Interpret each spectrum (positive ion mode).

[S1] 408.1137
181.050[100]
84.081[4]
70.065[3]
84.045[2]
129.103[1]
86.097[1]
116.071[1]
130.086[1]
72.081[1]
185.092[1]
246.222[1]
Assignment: Ion formula C15H22NO12+; adduct and structure open. Retention time: 3.4 min. Energy setting: 30.
Peak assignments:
  181.050 = C9H9O4+

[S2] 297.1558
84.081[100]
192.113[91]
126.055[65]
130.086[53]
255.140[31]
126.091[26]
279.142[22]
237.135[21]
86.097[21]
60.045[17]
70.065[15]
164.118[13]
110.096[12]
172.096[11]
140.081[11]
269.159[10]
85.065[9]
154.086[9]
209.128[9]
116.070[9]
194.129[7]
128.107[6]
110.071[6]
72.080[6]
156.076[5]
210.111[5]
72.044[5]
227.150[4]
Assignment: C13H21N4O4+; most likely C13H20N4O4 as [M+H]+. No structure assigned. Likely class: Carboxylic acids and derivatives. Retention time: 3.4 min. Energy setting: 30.
Peak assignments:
  60.045 = C2H6NO+
  70.065 = C4H8N+
  72.044 = C3H6NO+
  72.080 = C4H10N+
  84.081 = C5H10N+
  85.065 = C5H9O+
  86.097 = C5H12N+
  110.071 = C5H8N3+
  110.096 = C7H12N+
  116.070 = C5H10NO2+
  126.055 = C6H8NO2+
  126.091 = C7H12NO+
  128.107 = C7H14NO+
  130.086 = C6H12NO2+
  140.081 = C6H10N3O+
  154.086 = C8H12NO2+
  156.076 = C6H10N3O2+
  164.118 = C9H14N3+
  172.096 = C8H14NO3+
  192.113 = C10H14N3O+
  194.129 = C10H16N3O+
  209.128 = C11H17N2O2+
  237.135 = C11H17N4O2+

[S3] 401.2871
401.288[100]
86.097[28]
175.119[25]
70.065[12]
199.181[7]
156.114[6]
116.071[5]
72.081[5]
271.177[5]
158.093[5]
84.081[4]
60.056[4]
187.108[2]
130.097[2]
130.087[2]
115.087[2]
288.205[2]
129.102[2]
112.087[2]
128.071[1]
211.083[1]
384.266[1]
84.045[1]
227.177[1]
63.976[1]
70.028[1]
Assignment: [M+H]+ of C18H36N6O4: isoleucylleucylarginine, CCC(C)C(N)C(=O)NC(CC(C)C)C(=O)NC(CCCN=C(N)N)C(=O)O, or an isomer much like it. Likely class: Polypeptides. Retention time: 3.4 min. Energy setting: 30.
Ranked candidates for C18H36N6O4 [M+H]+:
  leucylleucylarginine, CC(C)CC(N)C(=O)NC(CC(C)C)C(=O)NC(CCCN=C(N)N)C(=O)O, p=0.30
  isoleucylleucylarginine, CCC(C)C(N)C(=O)NC(CC(C)C)C(=O)NC(CCCN=C(N)N)C(=O)O, p=0.04
  leucylisoleucylarginine, CCC(C)C(NC(=O)C(N)CC(C)C)C(=O)NC(CCCN=C(N)N)C(=O)O, p=0.03
  something else, p=0.63
Peak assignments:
  70.065 = C4H8N+
  72.081 = C4H10N+
  84.045 = C4H6NO+
  84.081 = C5H10N+
  86.097 = C5H12N+
  112.087 = C5H10N3+
  115.087 = C5H11N2O+
  116.071 = C5H10NO2+
  128.071 = C6H10NO2+
  129.102 = C6H13N2O+
  130.087 = C6H12NO2+
  130.097 = C5H12N3O+
  156.114 = C7H14N3O+
  158.093 = C6H12N3O2+
  175.119 = C6H15N4O2+
  187.108 = C8H15N2O3+
  199.181 = C11H23N2O+
  211.083 = C8H11N4O3+
  227.177 = C12H23N2O2+
  271.177 = C12H23N4O3+
  401.288 = precursor

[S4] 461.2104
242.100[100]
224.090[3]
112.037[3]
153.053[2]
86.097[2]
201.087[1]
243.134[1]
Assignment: Ion formula C18H34N2NaO10+; adduct and structure open. Retention time: 3.4 min. Energy setting: 30.
Peak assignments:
  242.100 = C9H17NNaO5+

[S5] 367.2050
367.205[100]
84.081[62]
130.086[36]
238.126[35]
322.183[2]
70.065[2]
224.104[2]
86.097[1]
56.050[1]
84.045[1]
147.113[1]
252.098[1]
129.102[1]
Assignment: Ion formula probably C19H31N2O3S+. Retention time: 3.4 min. Energy setting: 30.
Peak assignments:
  84.081 = C5H10N+
  130.086 = C6H12NO2+
  238.126 = C13H20NOS+
  367.205 = precursor

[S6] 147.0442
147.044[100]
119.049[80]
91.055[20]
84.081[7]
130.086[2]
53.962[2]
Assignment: Ion formula C9H7O2+; adduct and structure open. Retention time: 3.4 min. Energy setting: 30.
Peak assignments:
  91.055 = C7H7+
  119.049 = C8H7O+
  147.044 = precursor

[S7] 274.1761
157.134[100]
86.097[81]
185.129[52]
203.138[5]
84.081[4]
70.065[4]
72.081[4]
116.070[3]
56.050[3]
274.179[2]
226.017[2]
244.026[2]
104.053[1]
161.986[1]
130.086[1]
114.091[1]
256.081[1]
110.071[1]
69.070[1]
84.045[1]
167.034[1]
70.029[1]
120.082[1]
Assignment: C12H24N3O4+; most likely C12H23N3O4 as [M+H]+. No structure assigned. Likely class: Polypeptides. Retention time: 3.4 min. Energy setting: 30.
Ranked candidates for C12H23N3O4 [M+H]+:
  Ile-Ala-Ala, CCC(C)C(N)C(=O)NC(C)C(=O)NC(C)C(=O)O, p=0.15
  Leu-Ala-Ala, CC(C)CC(N)C(=O)NC(C)C(=O)NC(C)C(=O)O, p=0.11
  something else, p=0.74
Peak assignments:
  70.065 = C4H8N+
  84.081 = C5H10N+
  86.097 = C5H12N+
  157.134 = C8H17N2O+
  185.129 = C9H17N2O2+
  203.138 = C9H19N2O3+
  274.179 = precursor

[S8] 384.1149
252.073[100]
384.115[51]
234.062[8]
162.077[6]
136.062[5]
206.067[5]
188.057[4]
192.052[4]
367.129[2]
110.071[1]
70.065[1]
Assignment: Level 2: S-N6-succinyladenosine | C14H17N5O8 | [M+H]+ | O=C(O)CC(Nc1ncnc2c1ncn2C1OC(CO)C(O)C1O)C(=O)O. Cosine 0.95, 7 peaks. Retention time: 3.4 min. Energy setting: 30.
Peak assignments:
  136.062 = C5H6N5+ protonated adenine
  162.077 = C7H8N5+
  188.057 = C8H6N5O+
  192.052 = C7H6N5O2+
  206.067 = C8H8N5O2+
  234.062 = C9H8N5O3+
  252.073 = C9H10N5O4+ (piece *n1cnc2c(NC(CC(=O)O)C(=O)O)ncnc21)
  384.115 = precursor

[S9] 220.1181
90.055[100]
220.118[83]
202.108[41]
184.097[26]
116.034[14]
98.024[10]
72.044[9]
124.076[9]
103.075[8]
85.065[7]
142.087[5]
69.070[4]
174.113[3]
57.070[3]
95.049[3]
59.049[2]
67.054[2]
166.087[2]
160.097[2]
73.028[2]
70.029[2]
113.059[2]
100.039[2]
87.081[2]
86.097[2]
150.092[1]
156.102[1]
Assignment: Level 2: pantothenic acid | C9H17NO5 | [M+H]+ | CC(C)(CO)C(O)C(=O)NCCC(=O)O. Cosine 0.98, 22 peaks. Retention time: 3.4 min. Energy setting: 30.
Peak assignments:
  57.070 = C4H9+
  59.049 = C3H7O+
  67.054 = C5H7+
  69.070 = C5H9+
  70.029 = C3H4NO+
  72.044 = C3H6NO+
  73.028 = C3H5O2+
  85.065 = C5H9O+
  86.097 = C5H12N+
  87.081 = C5H11O+
  90.055 = C3H8NO2+
  95.049 = C6H7O+
  98.024 = C4H4NO2+
  100.039 = C4H6NO2+
  103.075 = C5H11O2+ (piece *C(O)C(C)(C)CO)
  113.059 = C6H9O2+
  116.034 = C4H6NO3+ (piece *C(=O)NCCC(=O)O)
  124.076 = C7H10NO+
  142.087 = C7H12NO2+
  156.102 = C8H14NO2+
  160.097 = C7H14NO3+ (piece *CNC(=O)C(O)C(C)(C)CO)
  166.087 = C9H12NO2+
  174.113 = C8H16NO3+
  184.097 = C9H14NO3+
  202.108 = C9H16NO4+
  220.118 = precursor

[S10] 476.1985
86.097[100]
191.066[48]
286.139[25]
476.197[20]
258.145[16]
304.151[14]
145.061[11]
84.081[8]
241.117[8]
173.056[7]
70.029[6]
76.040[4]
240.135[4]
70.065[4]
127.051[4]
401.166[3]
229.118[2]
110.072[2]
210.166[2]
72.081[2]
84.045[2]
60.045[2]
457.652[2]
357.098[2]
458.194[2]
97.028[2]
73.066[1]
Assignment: C18H30N5O10+; most likely C18H29N5O10 as [M+H]+. No structure assigned. Retention time: 3.4 min. Energy setting: 30.
Peak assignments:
  70.029 = C3H4NO+
  70.065 = C4H8N+
  76.040 = C2H6NO2+
  84.081 = C5H10N+
  86.097 = C5H12N+
  145.061 = C5H9N2O3+
  173.056 = C6H9N2O4+
  191.066 = C6H11N2O5+
  240.135 = C11H18N3O3+
  258.145 = C11H20N3O4+
  286.139 = C12H20N3O5+
  304.151 = C12H22N3O6+
  476.197 = precursor

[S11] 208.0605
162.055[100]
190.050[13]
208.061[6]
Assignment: C10H10NO4+; most likely C10H9NO4 as [M+H]+. No structure assigned. Retention time: 3.5 min. Energy setting: 30.
Ranked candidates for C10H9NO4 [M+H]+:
  2-(6-hydroxy-2-oxo-1,3-dihydroindol-3-yl)acetic acid, O=C(O)CC1C(=O)Nc2cc(O)ccc21, p=0.08
  2-(5-hydroxy-2-oxo-1,3-dihydroindol-3-yl)acetic acid, O=C(O)CC1C(=O)Nc2ccc(O)cc21 (in silico), p=0.04
  something else, p=0.88
Peak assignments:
  162.055 = C9H8NO2+
  190.050 = C10H8NO3+
  208.061 = precursor

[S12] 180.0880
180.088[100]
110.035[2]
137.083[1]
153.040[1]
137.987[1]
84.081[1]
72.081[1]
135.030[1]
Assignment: C7H10N5O+; most likely C7H9N5O as [M+H]+. No structure assigned. Retention time: 3.5 min. Energy setting: 30.
Ranked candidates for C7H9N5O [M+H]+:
  CN(C)c1nc2nc[nH]c2c(=O)[nH]1, p=0.24
  N2-Ethyl-guanine, CCNc1nc2nc[nH]c2c(=O)[nH]1, p=0.10
  something else, p=0.66
Peak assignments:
  84.081 = C5H10N+
  110.035 = C4H4N3O+
  135.030 = C5H3N4O+
  137.083 = C6H9N4+
  180.088 = precursor

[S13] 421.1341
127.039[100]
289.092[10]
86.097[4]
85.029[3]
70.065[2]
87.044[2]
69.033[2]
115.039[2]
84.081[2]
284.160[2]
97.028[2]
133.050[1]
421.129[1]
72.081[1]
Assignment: Level 2: C17H24O12 | [M+H]+ | Cc1occc(=O)c1OC1OC(COC2OCC(O)(CO)C2O)C(O)C(O)C1O A positional isomer or stereoisomer could give the same spectrum. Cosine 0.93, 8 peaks. Retention time: 3.5 min. Energy setting: 30.
Peak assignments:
  69.033 = C4H5O+
  85.029 = C4H5O2+
  87.044 = C4H7O2+
  97.028 = C5H5O2+
  115.039 = C5H7O3+
  127.039 = C6H7O3+
  133.050 = C5H9O4+
  289.092 = C12H17O8+
  421.129 = precursor

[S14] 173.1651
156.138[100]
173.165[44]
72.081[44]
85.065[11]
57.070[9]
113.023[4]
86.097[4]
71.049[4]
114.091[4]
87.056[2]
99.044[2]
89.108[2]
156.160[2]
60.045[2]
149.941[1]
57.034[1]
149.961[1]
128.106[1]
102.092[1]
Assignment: C9H21N2O+; most likely C9H20N2O as [M+H]+. No structure assigned. Likely class: Carboximidic acids and derivatives. Retention time: 3.5 min. Energy setting: 30.
Peak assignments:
  57.070 = C4H9+
  71.049 = C4H7O+
  72.081 = C4H10N+
  85.065 = C5H9O+
  86.097 = C5H12N+
  156.138 = C9H18NO+
  173.165 = precursor

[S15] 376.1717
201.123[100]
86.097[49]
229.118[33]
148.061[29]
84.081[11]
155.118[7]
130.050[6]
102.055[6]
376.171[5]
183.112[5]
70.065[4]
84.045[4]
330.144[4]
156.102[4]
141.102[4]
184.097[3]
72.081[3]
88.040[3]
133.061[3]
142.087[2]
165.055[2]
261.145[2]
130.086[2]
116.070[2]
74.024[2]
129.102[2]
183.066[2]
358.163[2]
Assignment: C15H26N3O8+; most likely C15H25N3O8 as [M+H]+. No structure assigned. Retention time: 3.5 min. Energy setting: 30.
Ranked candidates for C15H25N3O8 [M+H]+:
  Asp-Ile-Glu, CCC(C)C(NC(=O)C(N)CC(=O)O)C(=O)NC(CCC(=O)O)C(=O)O, p=0.07
  Asp-Leu-Glu, CC(C)CC(NC(=O)C(N)CC(=O)O)C(=O)NC(CCC(=O)O)C(=O)O, p=0.05
  something else, p=0.88
Peak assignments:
  70.065 = C4H8N+
  84.045 = C4H6NO+
  84.081 = C5H10N+
  86.097 = C5H12N+
  102.055 = C4H8NO2+
  130.050 = C5H8NO3+
  148.061 = C5H10NO4+
  155.118 = C8H15N2O+
  183.112 = C9H15N2O2+
  201.123 = C9H17N2O3+
  229.118 = C10H17N2O4+
  376.171 = precursor

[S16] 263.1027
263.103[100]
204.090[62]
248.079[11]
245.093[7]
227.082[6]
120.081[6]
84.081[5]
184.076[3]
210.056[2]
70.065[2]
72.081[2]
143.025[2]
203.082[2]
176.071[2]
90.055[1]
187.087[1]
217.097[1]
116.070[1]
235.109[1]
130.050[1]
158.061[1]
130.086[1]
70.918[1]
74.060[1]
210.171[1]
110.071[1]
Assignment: Ion formula C13H15N2O4+; adduct and structure open. Retention time: 3.5 min. Energy setting: 30.
Peak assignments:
  84.081 = C5H10N+
  120.081 = C8H10N+
  184.076 = C12H10NO+
  204.090 = C11H12N2O2+•
  227.082 = C13H11N2O2+
  248.079 = C12H12N2O4+•
  263.103 = precursor

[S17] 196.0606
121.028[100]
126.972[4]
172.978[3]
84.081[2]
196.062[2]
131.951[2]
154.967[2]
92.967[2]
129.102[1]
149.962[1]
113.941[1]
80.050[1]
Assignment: Ion formula C9H10NO4+; adduct and structure open. Likely class: Carboxylic acids and derivatives. Retention time: 3.5 min. Energy setting: 30.
Peak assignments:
  121.028 = C7H5O2+
  196.062 = precursor

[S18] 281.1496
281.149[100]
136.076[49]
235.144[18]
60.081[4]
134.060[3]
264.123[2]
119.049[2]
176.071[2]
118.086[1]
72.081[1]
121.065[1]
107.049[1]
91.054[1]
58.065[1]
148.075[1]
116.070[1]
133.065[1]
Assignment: [M+H]+ of C14H20N2O4. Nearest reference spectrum Tyrosyl-Valine, CC(C)C(NC(=O)C(N)Cc1ccc(O)cc1)C(=O)O; the fit is partial, so an isomer is as likely. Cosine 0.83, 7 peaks. Retention time: 3.5 min. Energy setting: 30.
Peak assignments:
  91.054 = C7H7+
  116.070 = C5H10NO2+
  118.086 = C5H12NO2+
  119.049 = C8H7O+
  121.065 = C8H9O+
  136.076 = C8H10NO+
  235.144 = C13H19N2O2+
  264.123 = C14H18NO4+
  281.149 = precursor

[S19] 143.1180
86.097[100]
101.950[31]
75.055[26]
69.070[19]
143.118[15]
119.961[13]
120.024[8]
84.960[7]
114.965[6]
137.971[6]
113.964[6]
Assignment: Ion formula C7H15N2O+; adduct and structure open. Likely class: Carboxylic acids and derivatives. Retention time: 3.5 min. Energy setting: 30.
Peak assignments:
  69.070 = C5H9+
  75.055 = C2H7N2O+
  86.097 = C5H12N+
  143.118 = precursor

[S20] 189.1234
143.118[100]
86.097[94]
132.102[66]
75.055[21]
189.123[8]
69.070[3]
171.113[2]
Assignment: Ion formula C8H17N2O3+; adduct and structure open. Likely class: Carboxylic acids and derivatives. Retention time: 3.5 min. Energy setting: 30.
Peak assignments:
  75.055 = C2H7N2O+
  86.097 = C5H12N+
  132.102 = C6H14NO2+
  143.118 = C7H15N2O+
  189.123 = precursor

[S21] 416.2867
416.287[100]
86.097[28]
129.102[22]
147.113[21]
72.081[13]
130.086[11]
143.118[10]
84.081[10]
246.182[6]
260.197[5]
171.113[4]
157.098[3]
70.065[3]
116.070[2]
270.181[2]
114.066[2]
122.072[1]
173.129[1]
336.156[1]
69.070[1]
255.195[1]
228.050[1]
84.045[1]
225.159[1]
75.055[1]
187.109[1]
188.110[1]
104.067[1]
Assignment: C19H38N5O5+; most likely C19H37N5O5 as [M+H]+. No structure assigned. Retention time: 3.6 min. Energy setting: 30.
Peak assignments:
  70.065 = C4H8N+
  72.081 = C4H10N+
  84.081 = C5H10N+
  86.097 = C5H12N+
  114.066 = C4H8N3O+
  116.070 = C5H10NO2+
  122.072 = C6H8N3+
  129.102 = C6H13N2O+
  130.086 = C6H12NO2+
  143.118 = C7H15N2O+
  147.113 = C6H15N2O2+
  157.098 = C7H13N2O2+
  171.113 = C8H15N2O2+
  246.182 = C11H24N3O3+
  260.197 = C12H26N3O3+
  270.181 = C13H24N3O3+
  416.287 = precursor

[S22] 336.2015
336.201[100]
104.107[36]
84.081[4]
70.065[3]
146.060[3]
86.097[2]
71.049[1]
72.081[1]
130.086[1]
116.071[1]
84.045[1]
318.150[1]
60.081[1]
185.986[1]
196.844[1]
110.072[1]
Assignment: Ion formula probably C15H30NO7+. Retention time: 3.6 min. Energy setting: 30.
Peak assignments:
  70.065 = C4H8N+
  84.081 = C5H10N+
  86.097 = C5H12N+
  104.107 = C5H14NO+
  146.060 = C9H8NO+
  336.201 = precursor

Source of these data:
Acquired on: Thermo Q Exactive Orbitrap
Study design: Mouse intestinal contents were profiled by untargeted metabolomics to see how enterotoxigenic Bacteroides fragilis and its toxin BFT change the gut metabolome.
Run type: pooled QC
Sample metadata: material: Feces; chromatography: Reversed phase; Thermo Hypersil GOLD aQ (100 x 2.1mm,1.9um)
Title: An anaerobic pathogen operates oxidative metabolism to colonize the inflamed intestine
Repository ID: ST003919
